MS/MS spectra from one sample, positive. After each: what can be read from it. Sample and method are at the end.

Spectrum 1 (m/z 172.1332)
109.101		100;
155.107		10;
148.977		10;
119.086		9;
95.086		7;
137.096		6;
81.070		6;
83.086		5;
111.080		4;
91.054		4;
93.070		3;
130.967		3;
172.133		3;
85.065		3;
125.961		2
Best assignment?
Composition C9H18NO2+; not identified further. tR 4.1 min.
Peak formulas, by exact mass: m/z 81.070 C6H9+ (loss of C3H9NO2); m/z 83.086 C6H11+ (loss of C3H7NO2); m/z 95.086 C7H11+ (loss of C2H7NO2); m/z 109.101 C8H13+ (loss of CH5NO2); m/z 111.080 C7H11O+ (loss of C2H7NO); m/z 119.086 C9H11+ (loss of 2 H2O + NH3); m/z 137.096 C9H13O+ (loss of H2O + NH3); m/z 155.107 C9H15O2+ (loss of NH3); m/z 172.133 C9H18NO2+ (precursor)

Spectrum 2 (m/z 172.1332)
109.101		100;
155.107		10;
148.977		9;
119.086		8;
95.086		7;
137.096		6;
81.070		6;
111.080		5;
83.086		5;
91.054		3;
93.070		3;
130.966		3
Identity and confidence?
Composition C9H18NO2+; not identified further. tR 4.2 min.
Peak formulas, by exact mass: m/z 81.070 C6H9+ (loss of C3H9NO2); m/z 83.086 C6H11+ (loss of C3H7NO2); m/z 95.086 C7H11+ (loss of C2H7NO2); m/z 109.101 C8H13+ (loss of CH5NO2); m/z 111.080 C7H11O+ (loss of C2H7NO); m/z 119.086 C9H11+ (loss of 2 H2O + NH3); m/z 137.096 C9H13O+ (loss of H2O + NH3); m/z 155.107 C9H15O2+ (loss of NH3)

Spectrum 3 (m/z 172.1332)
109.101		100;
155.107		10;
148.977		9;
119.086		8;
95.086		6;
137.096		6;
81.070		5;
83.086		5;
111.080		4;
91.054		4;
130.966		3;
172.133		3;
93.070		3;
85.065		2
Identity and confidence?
Composition C9H18NO2+; not identified further. tR 4.3 min.
Peak formulas, by exact mass: m/z 81.070 C6H9+ (loss of C3H9NO2); m/z 83.086 C6H11+ (loss of C3H7NO2); m/z 95.086 C7H11+ (loss of C2H7NO2); m/z 109.101 C8H13+ (loss of CH5NO2); m/z 119.086 C9H11+ (loss of 2 H2O + NH3); m/z 137.096 C9H13O+ (loss of H2O + NH3); m/z 155.107 C9H15O2+ (loss of NH3); m/z 172.133 C9H18NO2+ (precursor)

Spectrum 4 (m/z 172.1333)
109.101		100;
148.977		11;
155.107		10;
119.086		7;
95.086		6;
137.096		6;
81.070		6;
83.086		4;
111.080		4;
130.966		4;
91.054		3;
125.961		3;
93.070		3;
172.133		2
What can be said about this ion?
Composition C9H18NO2+; not identified further. tR 4.4 min.
Peak formulas, by exact mass: m/z 81.070 C6H9+ (loss of C3H9NO2); m/z 83.086 C6H11+ (loss of C3H7NO2); m/z 95.086 C7H11+ (loss of C2H7NO2); m/z 109.101 C8H13+ (loss of CH5NO2); m/z 119.086 C9H11+ (loss of 2 H2O + NH3); m/z 137.096 C9H13O+ (loss of H2O + NH3); m/z 155.107 C9H15O2+ (loss of NH3); m/z 172.133 C9H18NO2+ (precursor)

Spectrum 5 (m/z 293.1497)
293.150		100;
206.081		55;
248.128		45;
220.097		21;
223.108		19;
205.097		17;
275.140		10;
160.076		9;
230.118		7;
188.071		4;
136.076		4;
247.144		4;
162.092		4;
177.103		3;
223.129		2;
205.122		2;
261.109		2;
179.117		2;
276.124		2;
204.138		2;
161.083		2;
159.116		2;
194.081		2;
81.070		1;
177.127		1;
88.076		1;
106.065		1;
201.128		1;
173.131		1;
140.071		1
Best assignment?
Composition C15H21N2O4+; not identified further. tR 4.6 min.
Peak formulas, by exact mass: m/z 136.076 C8H10NO+ (loss of C7H11NO3); m/z 160.076 C10H10NO+ (loss of C5H11NO3); m/z 162.092 C10H12NO+ (loss of C5H9NO3); m/z 177.103 C10H13N2O+ (loss of C5H8O3); m/z 188.071 C11H10NO2+ (loss of C4H11NO2); m/z 205.097 C11H13N2O2+ (loss of C4H8O2); m/z 206.081 C11H12NO3+ (loss of C4H9NO); m/z 220.097 C12H14NO3+ (loss of C3H7NO); m/z 223.108 C11H15N2O3+ (loss of C4H6O); m/z 230.118 C14H16NO2+ (loss of CH5NO2); m/z 247.144 C14H19N2O2+ (loss of CH2O2); m/z 248.128 C14H18NO3+ (loss of CH3NO); m/z 275.140 C15H19N2O3+ (loss of H2O); m/z 293.150 C15H21N2O4+ (precursor)

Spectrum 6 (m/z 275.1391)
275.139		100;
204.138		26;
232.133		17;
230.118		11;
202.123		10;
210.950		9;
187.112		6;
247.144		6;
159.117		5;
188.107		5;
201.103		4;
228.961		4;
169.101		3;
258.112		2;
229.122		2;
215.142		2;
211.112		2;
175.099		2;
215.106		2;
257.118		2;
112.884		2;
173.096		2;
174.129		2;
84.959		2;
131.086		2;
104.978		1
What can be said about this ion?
Ion C15H19N2O3+, likely [M+H]+ of C15H18N2O3; structure open. tR 5.5 min.
Peak formulas, by exact mass: m/z 131.086 C10H11+ (loss of C5H8N2O3); m/z 159.117 C12H15+ (loss of C3H4N2O3); m/z 169.101 C13H13+ (loss of C2H6N2O3); m/z 173.096 C12H13O+ (loss of C3H6N2O2); m/z 174.129 C12H16N+ (loss of C3H3NO3); m/z 187.112 C13H15O+ (loss of C2H4N2O2); m/z 188.107 C12H14NO+ (loss of C3H5NO2); m/z 201.103 C12H13N2O+ (loss of C3H6O2); m/z 202.123 C13H16NO+ (loss of C2H3NO2); m/z 204.138 C13H18NO+ (loss of C2HNO2); m/z 215.106 C14H15O2+ (loss of CH4N2O); m/z 230.118 C14H16NO2+ (loss of CH3NO); m/z 232.133 C14H18NO2+ (loss of HNCO); m/z 247.144 C14H19N2O2+ (loss of CO); m/z 258.112 C15H16NO3+ (loss of NH3); m/z 275.139 C15H19N2O3+ (precursor)

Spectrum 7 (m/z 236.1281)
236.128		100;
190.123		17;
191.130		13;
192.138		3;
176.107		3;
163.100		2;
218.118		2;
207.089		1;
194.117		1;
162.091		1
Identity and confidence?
Ion C13H18NO3+, likely [M+H]+ of C13H17NO3; structure open. tR 6.0 min.
Peak formulas, by exact mass: m/z 163.100 C10H13NO+•; m/z 176.107 C11H14NO+ (loss of C2H4O2); m/z 190.123 C12H16NO+ (loss of CH2O2); m/z 191.130 C12H17NO+•; m/z 192.138 C12H18NO+ (loss of CO2); m/z 194.117 C11H16NO2+ (loss of C2H2O); m/z 218.118 C13H16NO2+ (loss of H2O); m/z 236.128 C13H18NO3+ (precursor)

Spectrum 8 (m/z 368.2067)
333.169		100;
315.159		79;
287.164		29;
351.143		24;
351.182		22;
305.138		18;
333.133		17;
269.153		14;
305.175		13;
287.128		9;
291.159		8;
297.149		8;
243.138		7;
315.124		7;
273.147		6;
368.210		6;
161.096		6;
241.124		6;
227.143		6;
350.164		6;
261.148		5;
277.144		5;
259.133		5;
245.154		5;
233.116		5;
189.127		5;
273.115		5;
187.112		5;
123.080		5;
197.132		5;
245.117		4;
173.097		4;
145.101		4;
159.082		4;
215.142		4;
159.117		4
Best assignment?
Ion C19H30NO6+, likely [M+NH4]+ of C19H26O6; structure open. tR 6.2 min.
Peak formulas, by exact mass: m/z 123.080 C8H11O+; m/z 145.101 C11H13+; m/z 159.117 C12H15+; m/z 161.096 C11H13O+; m/z 173.097 C12H13O+ (loss of C7H17NO5); m/z 187.112 C13H15O+ (loss of C6H15NO5); m/z 189.127 C13H17O+ (loss of C6H13NO5); m/z 197.132 C15H17+ (loss of C4H13NO6); m/z 215.142 C15H19O+ (loss of C4H11NO5); m/z 227.143 C16H19O+ (loss of C3H11NO5); m/z 233.116 C14H17O3+ (loss of C5H13NO3); m/z 243.138 C16H19O2+ (loss of C3H11NO4); m/z 245.154 C16H21O2+ (loss of C3H9NO4); m/z 259.133 C16H19O3+ (loss of C3H11NO3); m/z 261.148 C16H21O3+ (loss of C3H9NO3); m/z 269.153 C18H21O2+ (loss of CH9NO4); m/z 277.144 C16H21O4+ (loss of C3H9NO2); m/z 287.128 C17H19O4+ (loss of C2H11NO2); m/z 287.164 C18H23O3+ (loss of CH7NO3); m/z 291.159 C17H23O4+ (loss of C2H7NO2); m/z 297.149 C19H21O3+ (loss of H9NO3); m/z 305.138 C17H21O5+ (loss of C2H9NO); m/z 305.175 C18H25O4+ (loss of CH5NO2); m/z 315.159 C19H23O4+ (loss of 2 H2O + NH3); m/z 333.169 C19H25O5+ (loss of H2O + NH3); m/z 351.182 C19H27O6+ (loss of NH3); m/z 368.210 C19H30NO6+ (precursor)

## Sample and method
Source given for the study: environmental samples
MS platform: Q Exactive
Study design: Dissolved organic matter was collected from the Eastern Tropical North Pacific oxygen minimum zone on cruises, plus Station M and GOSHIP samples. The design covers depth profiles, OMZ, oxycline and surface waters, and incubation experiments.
Sample: material: dissolved organic matter from seawater (PPL extract); method: C18 reverse phase, Q Exactive, positive ESI; setting: oxycline; extract: solid phase extraction (PPL), methanol
Dataset: Lab ETNP 2017 and 2018
